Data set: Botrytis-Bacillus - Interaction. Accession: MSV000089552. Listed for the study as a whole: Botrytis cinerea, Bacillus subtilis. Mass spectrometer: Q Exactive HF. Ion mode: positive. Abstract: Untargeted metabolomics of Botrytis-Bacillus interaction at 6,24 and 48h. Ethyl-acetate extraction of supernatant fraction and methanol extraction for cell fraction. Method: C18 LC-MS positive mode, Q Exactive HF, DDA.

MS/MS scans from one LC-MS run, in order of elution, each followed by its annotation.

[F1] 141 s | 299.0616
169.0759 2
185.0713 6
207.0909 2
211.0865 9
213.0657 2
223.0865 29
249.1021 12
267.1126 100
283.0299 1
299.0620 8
No annotation.

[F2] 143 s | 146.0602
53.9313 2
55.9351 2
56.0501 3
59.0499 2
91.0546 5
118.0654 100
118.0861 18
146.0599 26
Composition C9H8NO+; not identified further. Confidence 0.95.
Peaks:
146.0599 C9H8NO+ (precursor)
118.0654 C8H8N+ (loss of CO)
91.0546 C7H7+ (loss of C2HNO)

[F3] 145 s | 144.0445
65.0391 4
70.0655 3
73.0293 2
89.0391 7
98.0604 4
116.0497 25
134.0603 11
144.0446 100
Composition C9H6NO+; not identified further. Confidence 1.00.
Peaks:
144.0446 C9H6NO+ (precursor)
116.0497 C8H6N+ (loss of CO)
89.0391 C7H5+ (loss of C2HNO)

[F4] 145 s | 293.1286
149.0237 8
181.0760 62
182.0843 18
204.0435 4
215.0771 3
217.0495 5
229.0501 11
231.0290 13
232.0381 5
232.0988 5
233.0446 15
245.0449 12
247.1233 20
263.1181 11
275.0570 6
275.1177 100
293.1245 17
Composition C18H17N2O2+; not identified further. Confidence 1.00.
Peaks:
275.1177 C18H15N2O+ (loss of H2O)
263.1181 C17H15N2O+ (loss of CH2O)
247.1233 C17H15N2+ (loss of CH2O2)
182.0843 C12H10N2+•
181.0760 C12H9N2+

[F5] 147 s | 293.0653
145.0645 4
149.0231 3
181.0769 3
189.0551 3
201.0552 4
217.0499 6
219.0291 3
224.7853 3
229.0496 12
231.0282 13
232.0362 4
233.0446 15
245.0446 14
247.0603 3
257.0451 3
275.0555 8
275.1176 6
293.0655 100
Likely formula C14H12O7 ([M+H]+, ion C14H13O7+). Confidence 0.93.
Peaks:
293.0655 C14H13O7+ (precursor)
275.0555 C14H11O6+ (loss of H2O)
257.0451 C14H9O5+ (loss of 2 H2O)
247.0603 C13H11O5+ (loss of CH2O2)
245.0446 C13H9O5+ (loss of CH4O2)
233.0446 C12H9O5+ (loss of C2H4O2)
232.0362 C12H8O5+•
231.0282 C12H7O5+ (loss of C2H6O2)
229.0496 C13H9O4+ (loss of CH2O2 + H2O)
219.0291 C11H7O5+ (loss of C3H6O2)
217.0499 C12H9O4+ (loss of C2H4O3)
201.0552 C12H9O3+ (loss of C2H4O4)
189.0551 C11H9O3+
149.0231 C8H5O3+
145.0645 C10H9O+

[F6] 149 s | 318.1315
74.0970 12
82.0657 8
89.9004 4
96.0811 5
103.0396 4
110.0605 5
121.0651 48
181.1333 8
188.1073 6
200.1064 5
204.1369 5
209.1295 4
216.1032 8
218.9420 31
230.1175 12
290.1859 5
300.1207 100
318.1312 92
Composition C15H21NNaO5+; not identified further. This ion alone may not settle the call. Confidence 0.97.
Peaks:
318.1312 C15H21NNaO5+ (precursor)
300.1207 C15H19NNaO4+ (loss of H2O)
230.1175 C14H16NO2+ (loss of CH5NaO3)
216.1032 C13H14NO2+
204.1369 C11H19NNaO+
188.1073 C12H14NO+
121.0651 C8H9O+
110.0605 C6H8NO+
103.0396 C4H7O3+
96.0811 C6H10N+
82.0657 C5H8N+
74.0970 C4H12N+

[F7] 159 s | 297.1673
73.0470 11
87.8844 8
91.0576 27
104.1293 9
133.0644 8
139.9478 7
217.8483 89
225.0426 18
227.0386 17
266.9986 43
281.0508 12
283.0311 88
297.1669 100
Unassigned.

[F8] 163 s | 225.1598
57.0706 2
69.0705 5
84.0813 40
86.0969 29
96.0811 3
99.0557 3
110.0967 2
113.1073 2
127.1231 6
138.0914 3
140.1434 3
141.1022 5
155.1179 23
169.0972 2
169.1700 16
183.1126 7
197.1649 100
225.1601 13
Composition C12H21N2O2+; not identified further. Confidence 0.99.
Peaks:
225.1601 C12H21N2O2+ (precursor)
197.1649 C11H21N2O+ (loss of CO)
183.1126 C9H15N2O2+ (loss of C3H6)
169.1700 C10H21N2+ (loss of C2O2)
155.1179 C8H15N2O+ (loss of C4H6O)
141.1022 C7H13N2O+ (loss of C5H8O)
127.1231 C7H15N2+ (loss of C5H6O2)
86.0969 C5H12N+
84.0813 C5H10N+
69.0705 C5H9+

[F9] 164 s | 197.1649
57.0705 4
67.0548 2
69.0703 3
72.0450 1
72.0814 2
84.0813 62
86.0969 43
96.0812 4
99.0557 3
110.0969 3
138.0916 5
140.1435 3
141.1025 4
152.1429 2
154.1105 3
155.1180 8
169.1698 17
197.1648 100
Composition C11H21N2O+; not identified further. Confidence 1.00. Co-elutes with F8, which gives this ion as a fragment: possibly formed in the source.
Peaks:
197.1648 C11H21N2O+ (precursor)
169.1698 C10H21N2+ (loss of CO)
155.1180 C8H15N2O+ (loss of C3H6)
141.1025 C7H13N2O+ (loss of C4H8)
140.1435 C9H18N+ (loss of C2H3NO)
138.0916 C8H12NO+ (loss of C3H9N)
110.0969 C7H12N+ (loss of C4H9NO)
99.0557 C4H7N2O+ (loss of C7H14)
96.0812 C6H10N+
86.0969 C5H12N+
84.0813 C5H10N+
69.0703 C5H9+
57.0705 C4H9+

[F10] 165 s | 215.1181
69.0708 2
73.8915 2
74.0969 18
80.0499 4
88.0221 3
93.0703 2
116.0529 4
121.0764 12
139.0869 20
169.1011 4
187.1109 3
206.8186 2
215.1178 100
Likely formula C13H14N2O ([M+H]+, ion C13H15N2O+). Confidence 0.93.
Ranked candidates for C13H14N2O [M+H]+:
4-[(5,6-dimethylpyrazin-2-yl)methyl]phenol, Cc1ncc(Cc2ccc(O)cc2)nc1C, p=0.11
Cc1cnc(C)c(Cc2ccc(O)cc2)n1 (in silico), p=0.05
not listed, p=0.84
Peaks:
215.1178 C13H15N2O+ (precursor)
139.0869 C7H11N2O+ (loss of C6H4)
121.0764 C7H9N2+ (loss of C6H6O)
93.0703 C7H9+
80.0499 C5H6N+
69.0708 C5H9+

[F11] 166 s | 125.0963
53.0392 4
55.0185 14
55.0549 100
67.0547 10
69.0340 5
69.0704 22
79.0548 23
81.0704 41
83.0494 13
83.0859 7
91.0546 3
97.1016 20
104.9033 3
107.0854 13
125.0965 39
Composition C8H13O+; not identified further. Confidence 1.00.
Peaks:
125.0965 C8H13O+ (precursor)
107.0854 C8H11+ (loss of H2O)
97.1016 C7H13+ (loss of CO)
83.0859 C6H11+ (loss of C2H2O)
83.0494 C5H7O+ (loss of C3H6)
81.0704 C6H9+ (loss of C2H4O)
79.0548 C6H7+ (loss of C2H6O)
69.0704 C5H9+ (loss of C3H4O)
69.0340 C4H5O+ (loss of C4H8)
67.0547 C5H7+ (loss of C3H6O)
55.0549 C4H7+ (loss of C4H6O)
55.0185 C3H3O+ (loss of C5H10)
53.0392 C4H5+ (loss of C4H8O)

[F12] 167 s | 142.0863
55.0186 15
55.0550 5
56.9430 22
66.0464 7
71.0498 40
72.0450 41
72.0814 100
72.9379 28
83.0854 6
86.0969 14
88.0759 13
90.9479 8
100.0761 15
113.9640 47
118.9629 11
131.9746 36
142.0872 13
Composition C7H12NO2+; not identified further. May be an in-source fragment. Confidence 0.96.
Peaks:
142.0872 C7H12NO2+ (precursor)
100.0761 C5H10NO+ (loss of C2H2O)
88.0759 C4H10NO+ (loss of C3H2O)
86.0969 C5H12N+ (loss of C2O2)
83.0854 C6H11+ (loss of CHNO2)
72.0814 C4H10N+ (loss of C3H2O2)
72.0450 C3H6NO+ (loss of C4H6O)
71.0498 C4H7O+ (loss of C3H5NO)
55.0550 C4H7+ (loss of C3H5NO2)
55.0186 C3H3O+ (loss of C4H9NO)

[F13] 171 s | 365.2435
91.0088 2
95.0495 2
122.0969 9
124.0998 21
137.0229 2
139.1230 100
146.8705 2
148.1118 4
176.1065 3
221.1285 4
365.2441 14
Composition C20H33N2O4+; not identified further. Confidence 0.93.
Peaks:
365.2441 C20H33N2O4+ (precursor)
221.1285 C12H17N2O2+
139.1230 C8H15N2+
122.0969 C8H12N+

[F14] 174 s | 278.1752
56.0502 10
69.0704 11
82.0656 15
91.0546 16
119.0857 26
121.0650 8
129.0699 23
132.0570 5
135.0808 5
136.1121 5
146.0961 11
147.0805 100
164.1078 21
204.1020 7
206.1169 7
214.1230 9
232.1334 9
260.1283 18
Composition C16H24NO3+; not identified further. Confidence 1.00.
Peaks:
232.1334 C14H18NO2+ (loss of C2H6O)
214.1230 C14H16NO+ (loss of C2H8O2)
204.1020 C12H14NO2+ (loss of C4H10O)
164.1078 C10H14NO+
147.0805 C10H11O+
146.0961 C10H12N+
136.1121 C9H14N+
135.0808 C9H11O+
129.0699 C10H9+
121.0650 C8H9O+
119.0857 C9H11+
91.0546 C7H7+
82.0656 C5H8N+
69.0704 C5H9+
56.0502 C3H6N+

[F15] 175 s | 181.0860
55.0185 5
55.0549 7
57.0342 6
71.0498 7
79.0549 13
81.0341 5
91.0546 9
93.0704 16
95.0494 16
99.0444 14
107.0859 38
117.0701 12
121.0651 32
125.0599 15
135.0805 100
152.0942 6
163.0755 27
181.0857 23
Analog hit: Terrein | CCCC1CC(=O)C(=O)C1=O | [M+H]+ | delta +26.0157 | +C2H2. Ion C10H13O3+, neutral C10H12O3. The scaffold is a hypothesis.
Peaks:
181.0857 C10H13O3+ (precursor)
163.0755 C10H11O2+ (loss of H2O)
135.0805 C9H11O+ (loss of CH2O2)
121.0651 C8H9O+ (loss of C2H4O2)
117.0701 C9H9+ (loss of CH2O2 + H2O)
107.0859 C8H11+ (loss of C2H2O3)
95.0494 C6H7O+ (loss of C4H6O2)
93.0704 C7H9+ (loss of C3H4O3)
91.0546 C7H7+ (loss of C3H6O3)
81.0341 C5H5O+
79.0549 C6H7+
71.0498 C4H7O+
57.0342 C3H5O+
55.0549 C4H7+
55.0185 C3H3O+

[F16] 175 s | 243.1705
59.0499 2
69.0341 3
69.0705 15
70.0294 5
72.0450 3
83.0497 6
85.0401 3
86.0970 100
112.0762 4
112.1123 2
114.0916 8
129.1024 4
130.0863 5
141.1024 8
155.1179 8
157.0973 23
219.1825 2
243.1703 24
Composition C12H23N2O3+; not identified further. Confidence 1.00.
Peaks:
243.1703 C12H23N2O3+ (precursor)
157.0973 C7H13N2O2+ (loss of C5H10O)
155.1179 C8H15N2O+ (loss of C4H8O2)
141.1024 C7H13N2O+
130.0863 C6H12NO2+
129.1024 C6H13N2O+
114.0916 C6H12NO+
86.0970 C5H12N+
83.0497 C5H7O+
70.0294 C3H4NO+
69.0705 C5H9+

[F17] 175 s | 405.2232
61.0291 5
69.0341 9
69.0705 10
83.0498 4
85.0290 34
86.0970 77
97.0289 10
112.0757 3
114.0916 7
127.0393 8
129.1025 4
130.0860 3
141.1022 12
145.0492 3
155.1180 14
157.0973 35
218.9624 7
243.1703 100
Likely formula C18H32N2O8 ([M+H]+, ion C18H33N2O8+). Confidence 0.95.
Ranked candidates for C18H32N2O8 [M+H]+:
CC(C)CC1NC(=O)C(CC(C)C)N(OC2OC(CO)C(O)C(O)C2O)C1=O, p=0.18
not listed, p=0.82
Peaks:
243.1703 C12H23N2O3+
157.0973 C7H13N2O2+
155.1180 C8H15N2O+
141.1022 C7H13N2O+
129.1025 C6H13N2O+
127.0393 C6H7O3+
114.0916 C6H12NO+
97.0289 C5H5O2+
86.0970 C5H12N+
85.0290 C4H5O2+
83.0498 C5H7O+
69.0705 C5H9+
69.0341 C4H5O+
61.0291 C2H5O2+

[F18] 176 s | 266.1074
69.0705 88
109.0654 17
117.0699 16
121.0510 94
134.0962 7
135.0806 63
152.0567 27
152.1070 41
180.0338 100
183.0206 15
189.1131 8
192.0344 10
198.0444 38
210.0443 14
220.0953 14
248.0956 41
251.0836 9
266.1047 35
Likely formula C11H15N5OS ([M+H]+, ion C11H16N5OS+). Class: Imidazopyrimidines. Confidence 0.90.
Ranked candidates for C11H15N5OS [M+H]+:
CC(C)=CCNc1nc(S(C)=O)nc2nc[nH]c12 (in silico), p=0.21
not listed, p=0.79
Peaks:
266.1047 C11H16N5OS+ (precursor)
210.0443 C7H8N5OS+ (loss of C4H8)
198.0444 C6H8N5OS+ (loss of C5H8)
192.0344 C7H6N5S+ (loss of C4H10O)
189.1131 C10H13N4+ (loss of CH3NOS)
183.0206 C5H5N5OS+•
180.0338 C6H6N5S+ (loss of C5H10O)
152.1070 C9H14NO+
152.0567 C5H6N5O+
134.0962 C9H12N+
121.0510 C5H5N4+
109.0654 C7H9O+
69.0705 C5H9+

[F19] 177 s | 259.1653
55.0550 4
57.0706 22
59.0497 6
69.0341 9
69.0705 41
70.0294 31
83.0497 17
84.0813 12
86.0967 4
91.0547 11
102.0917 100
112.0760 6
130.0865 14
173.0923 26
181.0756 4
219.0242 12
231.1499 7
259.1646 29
Composition C12H23N2O4+; not identified further. Confidence 0.99.
Ranked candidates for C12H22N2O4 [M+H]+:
1,4-dihydroxy-3,6-bis(2-methylpropyl)piperazine-2,5-dione, CC(C)CC1C(=O)N(O)C(CC(C)C)C(=O)N1O, p=0.14
3,6-bis[(2R)-butan-2-yl]-1,4-dihydroxypiperazine-2,5-dione, CCC(C)C1C(=O)N(O)C(C(C)CC)C(=O)N1O, p=0.07
not listed, p=0.79
Peaks:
259.1646 C12H23N2O4+ (precursor)
173.0923 C7H13N2O3+ (loss of C5H10O)
130.0865 C6H12NO2+
112.0760 C6H10NO+
102.0917 C5H12NO+
91.0547 C7H7+
86.0967 C5H12N+
84.0813 C5H10N+
83.0497 C5H7O+
70.0294 C3H4NO+
69.0705 C5H9+
69.0341 C4H5O+
59.0497 C3H7O+
57.0706 C4H9+

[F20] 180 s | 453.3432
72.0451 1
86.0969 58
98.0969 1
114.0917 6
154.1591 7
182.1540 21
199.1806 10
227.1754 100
Composition C24H45N4O4+; not identified further. Confidence 0.99.
Peaks:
227.1754 C12H23N2O2+
199.1806 C11H23N2O+
182.1540 C11H20NO+
154.1591 C10H20N+
114.0917 C6H12NO+
86.0969 C5H12N+

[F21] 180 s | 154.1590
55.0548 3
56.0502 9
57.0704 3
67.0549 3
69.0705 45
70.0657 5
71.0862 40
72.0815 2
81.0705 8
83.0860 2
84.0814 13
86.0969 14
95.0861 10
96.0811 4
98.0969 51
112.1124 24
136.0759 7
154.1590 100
Composition C10H20N+; not identified further. Confidence 1.00.
Peaks:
154.1590 C10H20N+ (precursor)
112.1124 C7H14N+ (loss of C3H6)
98.0969 C6H12N+ (loss of C4H8)
96.0811 C6H10N+ (loss of C4H10)
95.0861 C7H11+ (loss of C3H9N)
86.0969 C5H12N+ (loss of C5H8)
84.0814 C5H10N+ (loss of C5H10)
81.0705 C6H9+ (loss of C4H11N)
71.0862 C5H11+ (loss of C5H9N)
70.0657 C4H8N+ (loss of C6H12)
69.0705 C5H9+ (loss of C5H11N)
67.0549 C5H7+ (loss of C5H13N)
57.0704 C4H9+ (loss of C6H11N)
56.0502 C3H6N+ (loss of C7H14)
55.0548 C4H7+ (loss of C6H13N)

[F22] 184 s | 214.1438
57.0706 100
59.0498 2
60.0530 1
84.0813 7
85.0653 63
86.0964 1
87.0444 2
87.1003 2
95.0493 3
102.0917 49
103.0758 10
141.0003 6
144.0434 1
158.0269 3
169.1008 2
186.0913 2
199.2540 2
Composition C11H20NO3+; not identified further. Confidence 0.99.
Peaks:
103.0758 C5H11O2+
85.0653 C5H9O+
57.0706 C4H9+

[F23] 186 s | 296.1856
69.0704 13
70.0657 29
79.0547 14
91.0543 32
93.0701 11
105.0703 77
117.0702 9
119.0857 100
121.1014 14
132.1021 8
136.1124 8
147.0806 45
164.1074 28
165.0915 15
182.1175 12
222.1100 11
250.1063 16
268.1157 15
Composition C16H26NO4+; not identified further. Confidence 0.99.
Peaks:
182.1175 C10H16NO2+
165.0915 C10H13O2+
164.1074 C10H14NO+
147.0806 C10H11O+
136.1124 C9H14N+
132.1021 C6H14NO2+
121.1014 C9H13+
119.0857 C9H11+
117.0702 C9H9+
105.0703 C8H9+
93.0701 C7H9+
91.0543 C7H7+
79.0547 C6H7+
70.0657 C4H8N+
69.0704 C5H9+

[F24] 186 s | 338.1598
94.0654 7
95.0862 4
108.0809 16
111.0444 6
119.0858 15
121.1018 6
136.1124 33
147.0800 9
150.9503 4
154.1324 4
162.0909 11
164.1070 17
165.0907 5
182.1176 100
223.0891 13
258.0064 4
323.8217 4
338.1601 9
Composition C17H24NO6+; not identified further. Confidence 0.96.
Peaks:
338.1601 C17H24NO6+ (precursor)
182.1176 C10H16NO2+
165.0907 C10H13O2+
164.1070 C10H14NO+
162.0909 C10H12NO+
147.0800 C10H11O+
136.1124 C9H14N+
121.1018 C9H13+
119.0858 C9H11+
111.0444 C6H7O2+
108.0809 C7H10N+
95.0862 C7H11+
94.0654 C6H8N+

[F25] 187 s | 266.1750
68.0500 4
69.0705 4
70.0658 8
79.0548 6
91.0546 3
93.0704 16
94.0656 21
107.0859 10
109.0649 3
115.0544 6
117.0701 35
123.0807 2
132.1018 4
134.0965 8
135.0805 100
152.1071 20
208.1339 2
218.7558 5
Composition C15H24NO3+; not identified further. Confidence 1.00.
Peaks:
152.1071 C9H14NO+
135.0805 C9H11O+
134.0965 C9H12N+
132.1018 C6H14NO2+
117.0701 C9H9+
115.0544 C9H7+
107.0859 C8H11+
94.0656 C6H8N+
93.0704 C7H9+
79.0548 C6H7+
70.0658 C4H8N+
69.0705 C5H9+
68.0500 C4H6N+

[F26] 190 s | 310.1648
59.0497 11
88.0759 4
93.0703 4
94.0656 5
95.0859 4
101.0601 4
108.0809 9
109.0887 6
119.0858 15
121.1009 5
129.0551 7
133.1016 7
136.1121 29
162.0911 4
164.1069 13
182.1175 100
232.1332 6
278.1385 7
Composition C16H24NO5+; not identified further. Confidence 0.96.
Peaks:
278.1385 C15H20NO4+ (loss of CH4O)
232.1332 C14H18NO2+ (loss of C2H6O3)
182.1175 C10H16NO2+
164.1069 C10H14NO+
162.0911 C10H12NO+
136.1121 C9H14N+
133.1016 C10H13+
129.0551 C6H9O3+
121.1009 C9H13+
119.0858 C9H11+
108.0809 C7H10N+
101.0601 C5H9O2+
95.0859 C7H11+
94.0656 C6H8N+
93.0703 C7H9+
59.0497 C3H7O+

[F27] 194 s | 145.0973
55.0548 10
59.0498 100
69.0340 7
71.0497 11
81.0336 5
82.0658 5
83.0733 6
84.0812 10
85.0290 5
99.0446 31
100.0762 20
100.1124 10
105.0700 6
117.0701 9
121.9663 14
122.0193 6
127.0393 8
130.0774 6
Composition C6H13N2O2+; not identified further. Confidence 0.98.
Peaks:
100.0762 C5H10NO+ (loss of CH3NO)
99.0446 C5H7O2+ (loss of CH6N2)
85.0290 C4H5O2+ (loss of C2H8N2)
84.0812 C5H10N+ (loss of CH3NO2)
82.0658 C5H8N+ (loss of CH5NO2)
81.0336 C5H5O+ (loss of CH8N2O)
71.0497 C4H7O+ (loss of C2H6N2O)
69.0340 C4H5O+ (loss of C2H8N2O)
59.0498 C3H7O+ (loss of C3H6N2O)
55.0548 C4H7+ (loss of C2H6N2O2)

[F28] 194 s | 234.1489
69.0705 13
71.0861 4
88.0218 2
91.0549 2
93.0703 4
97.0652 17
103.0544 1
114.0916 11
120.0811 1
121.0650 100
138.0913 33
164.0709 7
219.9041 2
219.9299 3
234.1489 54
Composition C14H20NO2+; not identified further. Class: Phenols. Confidence 1.00.
Peaks:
234.1489 C14H20NO2+ (precursor)
164.0709 C9H10NO2+ (loss of C5H10)
138.0913 C8H12NO+ (loss of C6H8O)
121.0650 C8H9O+
114.0916 C6H12NO+
97.0652 C6H9O+
93.0703 C7H9+
69.0705 C5H9+

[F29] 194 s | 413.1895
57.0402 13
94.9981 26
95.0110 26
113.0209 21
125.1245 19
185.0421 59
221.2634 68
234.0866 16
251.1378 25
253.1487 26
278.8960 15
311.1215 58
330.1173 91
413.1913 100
No annotation.
